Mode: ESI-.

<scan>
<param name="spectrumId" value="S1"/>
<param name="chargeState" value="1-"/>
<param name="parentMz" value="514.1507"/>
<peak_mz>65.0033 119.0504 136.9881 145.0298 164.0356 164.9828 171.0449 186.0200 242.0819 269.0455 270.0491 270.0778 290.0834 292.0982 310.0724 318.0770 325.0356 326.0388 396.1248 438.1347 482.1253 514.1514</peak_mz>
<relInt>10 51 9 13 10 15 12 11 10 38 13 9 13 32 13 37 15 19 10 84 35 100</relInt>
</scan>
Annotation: Assigned ions: 438.1347 C27H20NO5-, 318.0770 C19H12NO4-, 269.0455 C15H9O5-, 119.0504 C8H7O-. Ion C29H24NO8-, likely [M-H]- of C29H25NO8; structure open. CE 27.5.

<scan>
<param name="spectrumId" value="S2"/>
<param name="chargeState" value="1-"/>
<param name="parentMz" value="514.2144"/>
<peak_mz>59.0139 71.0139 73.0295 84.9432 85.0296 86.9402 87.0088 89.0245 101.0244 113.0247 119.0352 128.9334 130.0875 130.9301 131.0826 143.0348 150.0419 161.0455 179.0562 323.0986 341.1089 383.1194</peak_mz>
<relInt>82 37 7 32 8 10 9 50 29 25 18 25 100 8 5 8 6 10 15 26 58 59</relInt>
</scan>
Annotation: Main product ions: 383.1194 C14H23O12-, 341.1089 C12H21O11-, 130.0875 C6H12NO2-, 89.0245 C3H5O3-, 71.0139 C3H3O2-, 59.0139 C2H3O2-. Composition C20H36NO14-; not identified further. CE 27.5.

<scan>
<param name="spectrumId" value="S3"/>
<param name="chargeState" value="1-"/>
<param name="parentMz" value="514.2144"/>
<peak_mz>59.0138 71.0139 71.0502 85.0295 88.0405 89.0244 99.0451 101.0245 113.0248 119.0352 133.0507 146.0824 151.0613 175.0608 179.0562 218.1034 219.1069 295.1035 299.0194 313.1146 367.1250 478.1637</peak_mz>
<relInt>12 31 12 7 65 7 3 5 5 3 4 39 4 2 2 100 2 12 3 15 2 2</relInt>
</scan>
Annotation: Main product ions: 218.1034 C9H16NO5-, 146.0824 C6H12NO3-, 88.0405 C3H6NO2-, 71.0139 C3H3O2-. Ion formula probably C20H36NO14-. CE 27.5.

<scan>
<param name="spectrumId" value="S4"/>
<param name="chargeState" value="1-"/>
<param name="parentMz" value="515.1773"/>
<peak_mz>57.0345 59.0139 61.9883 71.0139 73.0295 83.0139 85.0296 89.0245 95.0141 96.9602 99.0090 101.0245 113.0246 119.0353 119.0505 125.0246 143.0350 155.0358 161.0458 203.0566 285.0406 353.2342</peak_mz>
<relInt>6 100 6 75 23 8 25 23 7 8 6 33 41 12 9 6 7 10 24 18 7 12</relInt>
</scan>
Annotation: Ion C23H31O13-, likely [M-H]- of C23H32O13; structure open. CE 27.5.

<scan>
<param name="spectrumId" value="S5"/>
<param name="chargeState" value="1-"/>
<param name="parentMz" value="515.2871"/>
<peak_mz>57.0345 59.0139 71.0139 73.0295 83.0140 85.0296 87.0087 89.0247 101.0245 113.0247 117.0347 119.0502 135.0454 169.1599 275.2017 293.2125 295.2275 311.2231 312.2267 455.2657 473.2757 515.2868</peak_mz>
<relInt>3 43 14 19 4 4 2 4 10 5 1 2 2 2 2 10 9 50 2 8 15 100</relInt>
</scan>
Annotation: Main product ions: 311.2231 C18H31O4-, 73.0295 C3H5O2-, 59.0139 C2H3O2-. Composition C26H43O10-; not identified further. CE 27.5.

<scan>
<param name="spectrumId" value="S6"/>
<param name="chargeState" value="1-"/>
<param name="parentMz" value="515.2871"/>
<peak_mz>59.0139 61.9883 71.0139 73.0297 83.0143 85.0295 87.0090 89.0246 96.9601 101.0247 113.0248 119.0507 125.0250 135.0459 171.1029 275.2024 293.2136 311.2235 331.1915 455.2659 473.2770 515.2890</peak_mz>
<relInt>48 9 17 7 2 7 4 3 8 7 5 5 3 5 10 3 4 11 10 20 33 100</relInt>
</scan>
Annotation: Peaks explained: 473.2770 C24H41O9-, 59.0139 C2H3O2-. Composition C26H43O10-; not identified further. CE 27.5.

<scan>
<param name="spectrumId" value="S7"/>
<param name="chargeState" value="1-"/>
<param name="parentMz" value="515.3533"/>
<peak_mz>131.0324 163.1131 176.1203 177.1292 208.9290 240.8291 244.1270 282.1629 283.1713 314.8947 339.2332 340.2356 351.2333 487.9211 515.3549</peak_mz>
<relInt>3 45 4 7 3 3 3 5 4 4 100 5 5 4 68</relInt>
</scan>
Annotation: Peaks explained: 351.2333 C24H31O2-, 339.2332 C23H31O2-, 177.1292 C12H17O-, 163.1131 C11H15O-. Ion C35H47O3-, likely [M-H]- of C35H48O3; structure open. CE 27.5.

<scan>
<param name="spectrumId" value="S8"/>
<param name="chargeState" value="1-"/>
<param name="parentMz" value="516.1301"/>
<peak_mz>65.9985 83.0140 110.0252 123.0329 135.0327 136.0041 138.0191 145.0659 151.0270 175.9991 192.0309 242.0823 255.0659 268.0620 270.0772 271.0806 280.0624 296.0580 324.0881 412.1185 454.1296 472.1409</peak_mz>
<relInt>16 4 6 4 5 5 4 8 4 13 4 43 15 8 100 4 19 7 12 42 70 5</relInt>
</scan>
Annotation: Assigned ions: 454.1296 C27H20NO6-, 412.1185 C25H18NO5-, 270.0772 C15H12NO4-, 242.0823 C14H12NO3-. Ion C28H22NO9-; neutral C28H23NO9, RDBE 18; structure open. CE 27.5.

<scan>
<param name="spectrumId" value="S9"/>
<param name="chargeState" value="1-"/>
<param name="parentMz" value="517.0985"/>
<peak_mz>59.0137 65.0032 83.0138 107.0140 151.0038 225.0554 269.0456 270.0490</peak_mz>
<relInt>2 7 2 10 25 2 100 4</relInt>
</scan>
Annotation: Main product ions: 269.0456 C15H9O5-, 65.0032 C4HO-. Formula C24H22O13, ion [M-H]-. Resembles 6''-Malonylcosmosiin (O=C(O)CC(=O)OCC1OC(Oc2cc(O)c3c(=O)cc(-c4ccc(O)cc4)oc3c2)C(O)C(O)C1O) but not peak for peak; possibly an isomer. CE 27.5.

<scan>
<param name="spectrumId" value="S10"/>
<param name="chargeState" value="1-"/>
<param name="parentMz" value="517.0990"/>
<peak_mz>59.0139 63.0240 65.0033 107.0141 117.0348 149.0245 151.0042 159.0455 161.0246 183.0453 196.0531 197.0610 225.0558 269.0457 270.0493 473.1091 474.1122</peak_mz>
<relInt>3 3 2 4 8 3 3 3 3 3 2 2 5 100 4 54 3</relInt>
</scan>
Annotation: Fragments: 473.1091 C23H21O11-, 269.0457 C15H9O5-, 117.0348 C8H5O-. Ion C24H21O13-, likely [M-H]- of C24H22O13; structure open. CE 27.5.

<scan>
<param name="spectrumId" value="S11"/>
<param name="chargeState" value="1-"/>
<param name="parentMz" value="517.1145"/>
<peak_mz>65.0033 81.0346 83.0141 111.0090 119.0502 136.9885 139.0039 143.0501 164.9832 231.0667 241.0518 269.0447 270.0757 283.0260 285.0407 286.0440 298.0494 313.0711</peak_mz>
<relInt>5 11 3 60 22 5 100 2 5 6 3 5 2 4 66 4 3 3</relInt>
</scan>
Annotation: Fragments: 285.0407 C15H9O6-, 119.0502 C8H7O-, 111.0090 C5H3O3-, 81.0346 C5H5O-. Ion formula probably C28H21O10-. CE 27.5.

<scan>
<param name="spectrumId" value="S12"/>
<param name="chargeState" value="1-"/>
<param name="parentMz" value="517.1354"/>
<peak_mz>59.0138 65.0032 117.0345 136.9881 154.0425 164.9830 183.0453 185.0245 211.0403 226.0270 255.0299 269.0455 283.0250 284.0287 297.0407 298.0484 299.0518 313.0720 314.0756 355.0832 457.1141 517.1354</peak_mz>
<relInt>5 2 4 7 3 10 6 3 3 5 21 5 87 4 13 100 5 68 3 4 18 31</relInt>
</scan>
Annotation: Main product ions: 355.0832 C19H15O7-, 313.0720 C17H13O6-, 297.0407 C16H9O6-, 269.0455 C15H9O5-, 183.0453 C12H7O2-, 117.0345 C8H5O-. Level 3: related to the [M-H]- ion of linaroside, COc1ccc(-c2cc(=O)c3c(O)c(OC)c(OC4OC(CO)C(O)C(O)C4O)cc3o2)cc1, with +C2H2O (+42.0106 Da). Formula C25H26O12, [M-H]-. Reads as an acetyl group added. The link is tentative. CE 27.5.

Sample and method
Species named by the depositors: Scutellaria barbata
MS platform: Q Exactive
Project: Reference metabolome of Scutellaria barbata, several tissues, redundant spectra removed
